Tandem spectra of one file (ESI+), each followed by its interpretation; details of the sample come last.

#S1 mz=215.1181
68.0501 : 1 / 70.0658 : 2 / 74.0970 : 2 / 91.0546 : 1 / 130.0653 : 2
139.0866 : 2 / 145.1014 : 2 / 149.9405 : 1 / 159.1165 : 3 / 160.1122 : 7 [C11H14N+ (C2HNO lost)]
170.0965 : 8 [C12H12N+ (CH3NO lost)] / 173.1326 : 2 / 187.1231 : 100 [C12H15N2+ (CO lost)] / 197.1319 : 2 / 215.1181 : 45 [C13H15N2O+ precursor]
Interpretation: The ion is C13H15N2O+. Confidence 0.99. It comes off at 308 s.

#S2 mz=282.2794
55.0549 : 18 [C4H7+] / 57.0706 : 52 [C4H9+] / 67.0549 : 16 [C5H7+] / 69.0706 : 30 [C5H9+] / 71.0862 : 28 [C5H11+]
79.0548 : 18 [C6H7+] / 81.0704 : 25 [C6H9+] / 82.0657 : 15 [C5H8N+] / 83.0861 : 17 [C6H11+] / 85.1016 : 14 [C6H13+]
93.0704 : 20 [C7H9+] / 95.0861 : 18 [C7H11+] / 96.0812 : 22 [C6H10N+] / 107.0859 : 16 [C8H11+] / 110.0968 : 17 [C7H12N+]
124.1123 : 15 [C8H14N+] / 264.2689 : 14 [C18H34N+ (H2O lost)] / 282.2786 : 100 [C18H36NO+ precursor]
Interpretation: The ion is C18H36NO+. Confidence 1.00. It comes off at 314 s.

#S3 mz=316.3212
57.0706 : 13 [C4H9+] / 70.0658 : 7 / 71.0862 : 7 [C5H11+] / 79.0783 : 1 / 79.0828 : 1
80.9483 : 3 / 82.9455 : 2 / 85.1018 : 4 [C6H13+] / 88.0762 : 23 / 102.0918 : 1
106.0866 : 31 / 128.8737 : 1 / 221.8241 : 1 / 298.3126 : 3 / 316.3210 : 100 [C19H42NO2+ precursor]
Interpretation: The ion is C19H42NO2+. Confidence 1.00. It comes off at 315 s.

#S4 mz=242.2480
53.0029 : 1 / 57.0706 : 32 [C4H9+] / 60.0452 : 1 / 69.0705 : 1 / 71.0862 : 21 [C5H11+]
83.0862 : 1 / 85.1018 : 10 [C6H13+] / 242.2478 : 100 [C15H32NO+ precursor]
Interpretation: The ion is C15H32NO+. Confidence 1.00. It comes off at 329 s.

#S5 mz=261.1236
70.0658 : 80 [C4H8N+ pyrrolinium (proline/pyrrolidine immonium)] / 86.0970 : 4 / 91.0548 : 3 / 98.0605 : 29 [C5H8NO+] / 107.0495 : 26 [C7H7O+ hydroxybenzyl]
113.0710 : 3 [C5H9N2O+] / 119.0492 : 3 [C8H7O+] / 120.0811 : 18 / 136.0758 : 100 [C8H10NO+ tyrosine immonium] / 147.0437 : 5 [C9H7O2+]
154.0739 : 7 / 155.0817 : 17 [C7H11N2O2+ (piece *C1N=C(O)C2CCCN2C1=O)] / 187.1234 : 2 / 188.1433 : 2 / 215.1174 : 4
219.0543 : 5 / 233.1293 : 5 [C13H17N2O2+ (CO lost)] / 261.1240 : 42 [C14H17N2O3+ precursor]
Interpretation: Neutral formula C14H16N2O3 ([M+H]+); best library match cyclo(tyrosyl-prolyl), SMILES O=C1C(Cc2ccc(O)cc2)N=C(O)C2CCCN12. Class: Organic acids and derivatives > Carboxylic acids and derivatives. It comes off at 308 s.

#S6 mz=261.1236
70.0658 : 83 [C4H8N+ pyrrolinium (proline/pyrrolidine immonium)] / 82.9454 : 3 / 86.0969 : 4 / 91.0549 : 3 / 98.0605 : 29 [C5H8NO+]
107.0496 : 29 [C7H7O+ hydroxybenzyl] / 113.0713 : 4 [C5H9N2O+] / 119.0493 : 4 [C8H7O+] / 120.0811 : 17 / 136.0758 : 100 [C8H10NO+ tyrosine immonium]
147.0444 : 4 [C9H7O2+] / 154.0739 : 7 / 155.0818 : 15 [C7H11N2O2+ (piece *C1N=C(O)C2CCCN2C1=O)] / 188.1440 : 3 / 215.1184 : 5
218.1880 : 6 / 233.1290 : 7 [C13H17N2O2+ (CO lost)] / 261.1240 : 42 [C14H17N2O3+ precursor]
Interpretation: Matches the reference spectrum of cyclo(tyrosyl-prolyl). Formula C14H16N2O3, ion [M+H]+, structure c1(O)ccc(CC2N=C(O)C3CCCN3C2=O)cc1. (Carboxylic acids and derivatives). It comes off at 314 s.

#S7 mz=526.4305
57.0704 : 16 [C4H9+] / 74.0971 : 100 / 79.0106 : 4 / 89.0603 : 50 / 133.0860 : 26
133.1011 : 11 [C10H13+] / 147.0803 : 6 [C10H11O+] / 179.2032 : 4 / 224.7504 : 4 / 232.2788 : 4
348.7793 : 4
Interpretation: The ion is C27H60NO8+. Likely class: Organooxygen compounds. Confidence 0.91. It comes off at 337 s.

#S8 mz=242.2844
53.0029 : 1 / 55.0549 : 2 / 57.0706 : 86 [C4H9+] / 71.0862 : 59 [C5H11+] / 85.1017 : 33 [C6H13+]
130.0651 : 2 / 152.0582 : 6 / 160.1120 : 1 / 187.1234 : 3 / 215.1189 : 3
242.2842 : 100 [C16H36N+ precursor]
Interpretation: The ion is C16H36N+. Likely class: Organonitrogen compounds. Confidence 1.00. It comes off at 307 s.

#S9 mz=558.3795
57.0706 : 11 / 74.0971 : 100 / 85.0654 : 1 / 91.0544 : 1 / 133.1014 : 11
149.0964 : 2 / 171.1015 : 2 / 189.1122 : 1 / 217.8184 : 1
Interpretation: No annotation. It comes off at 312 s.

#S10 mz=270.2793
55.0549 : 11 [C4H7+] / 56.0501 : 4 [C3H6N+] / 57.0678 : 3 / 57.0705 : 16 [C4H9+] / 65.9638 : 3
69.0704 : 18 [C5H9+] / 70.0658 : 19 [C4H8N+] / 71.0860 : 5 [C5H11+] / 83.0862 : 16 [C6H11+] / 84.0813 : 19 [C5H10N+]
85.1017 : 4 [C6H13+] / 97.1014 : 9 [C7H13+] / 98.0967 : 3 [C6H12N+] / 111.1170 : 3 [C8H15+] / 270.2794 : 100 [C17H36NO+ precursor]
Interpretation: The ion is C17H36NO+. Confidence 1.00. It comes off at 353 s.

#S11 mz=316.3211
57.0706 : 14 [C4H9+] / 62.9700 : 2 / 62.9822 : 3 / 67.0788 : 3 / 70.0656 : 9
71.0004 : 2 / 71.0858 : 9 [C5H11+] / 80.9480 : 8 / 85.1016 : 5 [C6H13+] / 88.0763 : 21
106.0866 : 38 / 113.0581 : 3 / 298.3109 : 3 [C19H40NO+ (H2O lost)] / 316.3210 : 100 [C19H42NO2+ precursor]
Interpretation: The ion is C19H42NO2+. Confidence 1.00. It comes off at 398 s.

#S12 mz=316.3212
57.0705 : 17 [C4H9+] / 70.0657 : 9 / 71.0860 : 8 [C5H11+] / 80.9481 : 8 / 85.1015 : 6 [C6H13+]
88.0762 : 25 / 94.0534 : 2 / 106.0866 : 34 / 122.0356 : 3 / 164.9732 : 3
256.2649 : 3 [C16H34NO+ (C3H8O lost)] / 316.3209 : 100 [C19H42NO2+ precursor]
Interpretation: The ion is C19H42NO2+. Confidence 1.00. It comes off at 404 s.

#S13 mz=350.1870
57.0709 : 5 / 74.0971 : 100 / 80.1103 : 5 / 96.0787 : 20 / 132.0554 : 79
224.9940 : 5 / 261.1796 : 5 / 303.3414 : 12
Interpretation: Not annotated. It comes off at 359 s.

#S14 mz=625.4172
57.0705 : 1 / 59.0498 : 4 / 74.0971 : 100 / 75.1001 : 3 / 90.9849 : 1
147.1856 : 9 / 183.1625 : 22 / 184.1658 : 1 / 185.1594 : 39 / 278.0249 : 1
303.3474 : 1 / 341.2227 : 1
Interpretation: Unassigned. It comes off at 340 s.

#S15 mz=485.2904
57.0706 : 1 / 74.0972 : 2 / 91.0548 : 22 [C7H7+] / 105.0703 : 17 [C8H9+] / 133.1014 : 100 [C10H13+]
147.0809 : 3 [C10H11O+] / 149.0960 : 2 [C10H13O+] / 153.0916 : 1 [C9H13O2+] / 217.8382 : 2
Interpretation: [M+H]+ of C29H40O6; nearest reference CCCc1ccc(C2OC(C(O)CO)C3OC(c4ccc(CCC)cc4)OC(CCC)C3O2)cc1, or a close isomer. Compound class: Benzene and substituted derivatives. It comes off at 318 s.

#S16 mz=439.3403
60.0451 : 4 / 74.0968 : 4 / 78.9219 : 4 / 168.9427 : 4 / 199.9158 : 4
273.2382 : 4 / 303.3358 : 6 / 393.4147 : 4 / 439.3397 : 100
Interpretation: Unknown. It comes off at 340 s.

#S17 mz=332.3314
58.0659 : 42 [C3H8N+] / 80.9484 : 2 / 83.0805 : 1 / 91.0547 : 97 [C7H7+] / 217.8654 : 5
240.2686 : 43 [C16H34N+ (C7H8 lost)] / 262.2522 : 1 / 303.3275 : 2 / 332.3313 : 100 [C23H42N+ precursor]
Interpretation: [M]+ of C23H42N: Benzyl-dimethyl-tetradecylammonium, CCCCCCCCCCCCCC[N+](C)(C)Cc1ccccc1, or an isomer much like it. Likely class: Benzene and substituted derivatives. Confidence 0.96. It comes off at 328 s.
Possible structures for C23H42N [M]+ (probability): Benzyl-dimethyl-tetradecylammonium, CCCCCCCCCCCCCC[N+](C)(C)Cc1ccccc1 96%; not listed 4%

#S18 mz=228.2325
55.0549 : 3 [C4H7+] / 57.0706 : 33 [C4H9+] / 60.0451 : 13 [C2H6NO+] / 69.0706 : 19 [C5H9+] / 71.0862 : 21 [C5H11+]
74.0606 : 2 [C3H8NO+] / 81.0705 : 1 [C6H9+] / 83.0861 : 5 [C6H11+] / 85.1019 : 9 [C6H13+] / 86.0967 : 1
87.1001 : 1 / 95.0858 : 3 [C7H11+] / 97.1015 : 2 [C7H13+] / 109.1015 : 1 [C8H13+] / 111.1172 : 3 [C8H15+]
175.1491 : 1 / 220.9436 : 2 / 228.2324 : 100 [C14H30NO+ precursor]
Interpretation: Ion C14H30NO+, likely [M+H]+ of C14H29NO; structure open. Confidence 0.93. It comes off at 321 s.
Possible structures for C14H29NO [M+H]+ (probability): N-dodecylacetamide, CCCCCCCCCCCCNC(C)=O 12%; Tetradecanamide, CCCCCCCCCCCCCC(N)=O 3%; not listed 85%

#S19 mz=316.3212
57.0706 : 12 [C4H9+] / 70.0658 : 8 / 71.0862 : 8 [C5H11+] / 73.0288 : 1 / 79.0781 : 1
79.0822 : 1 / 80.9485 : 1 / 82.9453 : 1 / 85.1017 : 4 [C6H13+] / 88.0763 : 20
102.0916 : 2 / 106.0867 : 28 / 141.0912 : 1 / 214.1761 : 1 / 219.2305 : 2
272.2964 : 1 / 298.3111 : 4 [C19H40NO+ (H2O lost)] / 316.3211 : 100 [C19H42NO2+ precursor]
Interpretation: The ion is C19H42NO2+. Confidence 1.00. It comes off at 310 s.

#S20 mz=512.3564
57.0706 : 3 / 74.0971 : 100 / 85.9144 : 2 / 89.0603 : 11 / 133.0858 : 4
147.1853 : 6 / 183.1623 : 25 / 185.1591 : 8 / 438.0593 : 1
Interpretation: Unassigned. It comes off at 348 s.

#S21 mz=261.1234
70.0658 : 79 [C4H8N+ pyrrolinium (proline/pyrrolidine immonium)] / 82.9455 : 2 / 86.0968 : 3 / 91.0545 : 3 / 98.0605 : 31 [C5H8NO+]
107.0495 : 24 [C7H7O+ hydroxybenzyl] / 113.0710 : 5 [C5H9N2O+] / 119.0492 : 3 [C8H7O+] / 120.0810 : 17 / 136.0759 : 100 [C8H10NO+ tyrosine immonium]
147.0438 : 5 [C9H7O2+] / 154.0751 : 6 / 155.0816 : 15 [C7H11N2O2+ (piece *C1N=C(O)C2CCCN2C1=O)] / 187.1230 : 3 / 188.1063 : 4
215.1180 : 3 / 233.1273 : 5 / 261.1241 : 40 [C14H17N2O3+ precursor]
Interpretation: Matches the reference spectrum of cyclo(tyrosyl-prolyl). Formula C14H16N2O3, ion [M+H]+, structure O=C1C(Cc2ccc(O)cc2)N=C(O)C2CCCN12. Compound class: Organic acids and derivatives > Carboxylic acids and derivatives. It comes off at 321 s.

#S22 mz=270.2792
55.0549 : 12 [C4H7+] / 57.0705 : 14 [C4H9+] / 69.0706 : 19 [C5H9+] / 70.0657 : 14 [C4H8N+] / 71.0859 : 5 [C5H11+]
83.0860 : 11 [C6H11+] / 84.0814 : 20 [C5H10N+] / 85.1017 : 4 [C6H13+] / 97.1015 : 6 [C7H13+] / 252.2691 : 4 [C17H34N+ (H2O lost)]
254.9986 : 4 / 270.2794 : 100 [C17H36NO+ precursor]
Interpretation: The ion is C17H36NO+. Confidence 1.00. It comes off at 347 s.

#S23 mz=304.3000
57.0704 : 2 / 58.0658 : 30 [C3H8N+] / 71.0861 : 1 / 76.0725 : 1 / 76.0770 : 1
80.0501 : 8 [C5H6N+] / 91.0547 : 77 [C7H7+] / 212.2374 : 32 [C14H30N+ (C7H8 lost)] / 304.2998 : 100 [C21H38N+ precursor]
Interpretation: [M]+ of C21H38N: Benzododecinium, CCCCCCCCCCCC[N+](C)(C)Cc1ccccc1, or an isomer much like it. Likely class: Benzene and substituted derivatives. Confidence 0.97. It comes off at 309 s.
Possible structures for C21H38N [M]+ (probability): Benzododecinium, CCCCCCCCCCCC[N+](C)(C)Cc1ccccc1 97%; not listed 3%

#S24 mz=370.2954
55.0550 : 3 / 57.0707 : 3 / 60.0451 : 43 [C2H6NO+] / 67.0550 : 3 / 69.0706 : 4 [C5H9+]
74.0971 : 17 [C4H12N+] / 81.0705 : 4 / 83.0860 : 5 [C6H11+] / 88.0399 : 15 [C3H6NO2+] / 95.0861 : 6 [C7H11+]
97.1019 : 3 / 106.0503 : 100 [C3H8NO3+] / 109.1020 : 3 / 121.1014 : 3 / 135.1171 : 3
142.1592 : 6 [C9H20N+] / 158.0601 : 15 / 159.0679 : 5
Interpretation: The ion is C21H40NO4+. Likely class: Carboxylic acids and derivatives. Confidence 1.00. It comes off at 320 s.

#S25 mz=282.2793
55.0550 : 20 [C4H7+] / 57.0706 : 41 [C4H9+] / 67.0549 : 15 [C5H7+] / 69.0705 : 32 [C5H9+] / 71.0862 : 21 [C5H11+]
79.0549 : 12 [C6H7+] / 81.0704 : 23 [C6H9+] / 82.0658 : 11 [C5H8N+] / 83.0861 : 22 [C6H11+] / 85.1018 : 10 [C6H13+]
93.0705 : 13 [C7H9+] / 95.0860 : 24 [C7H11+] / 96.0813 : 15 [C6H10N+] / 97.1018 : 17 [C7H13+] / 109.1016 : 14 [C8H13+]
110.0969 : 12 [C7H12N+] / 124.1123 : 11 [C8H14N+] / 282.2782 : 100 [C18H36NO+ precursor]
Interpretation: The ion is C18H36NO+. Confidence 1.00. It comes off at 320 s.

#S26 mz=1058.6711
267.1693 : 2 / 320.2312 : 15 [C16H31N3NaO2+] / 365.2521 : 6 / 366.2367 : 3 [C17H33N3NaO4+] / 368.1812 : 3 [C16H23N7NaO2+]
374.2291 : 3 / 391.2680 : 23 / 463.2537 : 8 / 481.2634 : 16 / 572.4039 : 4
594.3483 : 12 / 671.4722 : 12 / 707.4307 : 9 / 742.5091 : 13 / 814.4929 : 8
832.5067 : 10 / 945.5868 : 12 / 1058.6727 : 100 [C53H93N7NaO13+ precursor]
Interpretation: The ion is C53H93N7NaO13+. Likely class: Peptidomimetics. Confidence 1.00. It comes off at 341 s.

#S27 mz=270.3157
57.0706 : 49 [C4H9+] / 71.0862 : 29 [C5H11+] / 85.1016 : 17 [C6H13+] / 95.1112 : 6 / 135.0035 : 7
163.1559 : 6 / 270.3156 : 100 [C18H40N+ precursor]
Interpretation: The ion is C18H40N+. Likely class: Organonitrogen compounds. Confidence 1.00. It comes off at 409 s.

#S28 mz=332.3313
58.0659 : 41 [C3H8N+] / 91.0547 : 94 [C7H7+] / 240.2686 : 42 [C16H34N+ (C7H8 lost)] / 332.3311 : 100 [C23H42N+ precursor]
Interpretation: [M]+ of C23H42N: Benzyl-dimethyl-tetradecylammonium, CCCCCCCCCCCCCC[N+](C)(C)Cc1ccccc1, or an isomer much like it. Likely class: Benzene and substituted derivatives. Confidence 0.97. It comes off at 323 s.
Possible structures for C23H42N [M]+ (probability): Benzyl-dimethyl-tetradecylammonium, CCCCCCCCCCCCCC[N+](C)(C)Cc1ccccc1 97%; not listed 3%

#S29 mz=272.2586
57.0706 : 100 [C4H9+] / 58.0658 : 4 [C3H8N+] / 62.0608 : 84 [C2H8NO+] / 69.0704 : 5 [C5H9+] / 71.0862 : 65 [C5H11+]
72.0451 : 69 [C3H6NO+] / 85.1018 : 35 [C6H13+] / 86.0606 : 6 [C4H8NO+] / 90.0556 : 44 [C3H8NO2+] / 223.8529 : 5
244.2637 : 82 [C15H34NO+ (CO lost)] / 254.2478 : 42 [C16H32NO+ (H2O lost)] / 272.2584 : 99 [C16H34NO2+ precursor]
Interpretation: NAE 14:0, C16H33NO2, [M+H]+; N-acylethanolamine by its class-specific fragments. It comes off at 309 s.

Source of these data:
Organism: Bacillus subtilis
Study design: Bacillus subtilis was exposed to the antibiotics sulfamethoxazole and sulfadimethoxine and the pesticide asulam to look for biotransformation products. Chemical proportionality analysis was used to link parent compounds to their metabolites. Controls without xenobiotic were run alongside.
Treatment: asulam
Dataset: ChemProp2-Xenobiotic Metabolism
Keywords: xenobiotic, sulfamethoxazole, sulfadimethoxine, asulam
